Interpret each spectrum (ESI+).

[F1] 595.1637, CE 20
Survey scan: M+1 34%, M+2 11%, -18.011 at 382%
287.0570 77
288.0487 9
299.0546 100 C16H11O6+
300.0519 36
311.0451 15 C6H15O14+
313.0677 18
329.0645 40 C17H13O7+
329.0807 26
330.0691 8
351.0476 11
353.0699 9 C12H17O12+
361.1163 51
367.0811 22 C20H15O7+
367.1031 23 C17H19O9+
368.0783 11
383.0638 21
383.0806 8 C13H19O13+
395.0785 47
396.0703 17 C17H16O11+•
413.0855 76 C21H17O9+
414.0690 8
415.0953 11
431.0757 16 C24H15O8+
431.1034 64 C14H23O15+
432.0985 16
433.1125 9 C21H21O10+
449.1123 17
450.1168 15 C21H22O11+•
Assignment: Composition C27H31O15+; not identified further. Confidence 0.99. Elutes at 21 s.

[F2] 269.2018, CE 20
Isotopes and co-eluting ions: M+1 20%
107.0610 10 C6H7N2+
166.0671 3
167.0723 4
168.0787 5
169.0883 3
183.0918 11 C12H11N2+ (C6H14 lost)
184.0998 100 C12H12N2+•
184.1239 2
185.1062 27 C12H13N2+ (C6H12 lost)
186.1075 2
211.1191 3
211.1273 5
Assignment: C18H24N2, seen as [M+H]+; assigned to 6PPD, CC(C)CC(C)Nc1ccc(Nc2ccccc2)cc1. Confidence 0.96. Elutes at 37 s.
Possible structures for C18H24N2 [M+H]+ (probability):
- 6PPD, CC(C)CC(C)Nc1ccc(Nc2ccccc2)cc1 0.96
- something else 0.04

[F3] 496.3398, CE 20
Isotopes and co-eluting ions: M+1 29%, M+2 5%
104.1071 49 C5H14NO+
104.1162 11
105.1113 6
124.9968 3
125.0055 6
166.0611 7
171.0447 3
184.0761 100 C12H10NO+
258.1174 2
478.3304 11 C24H49NO6P+ (H2O lost)
478.3531 3
496.3351 8 C24H51NO7P+ (precursor)
Assignment: Composition C24H51NO7P+; not identified further. Class: Glycerophospholipids. Confidence 0.99. Elutes at 114 s.

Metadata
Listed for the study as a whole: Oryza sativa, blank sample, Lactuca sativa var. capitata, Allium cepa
MS platform: Waters Xevo G2 Q-Tof
Run details: tissue: leaf, stem; growth med: soil (promix and vermiculite); organism: Zea mays subsp. Mays; cultivar: Superior corn
Study: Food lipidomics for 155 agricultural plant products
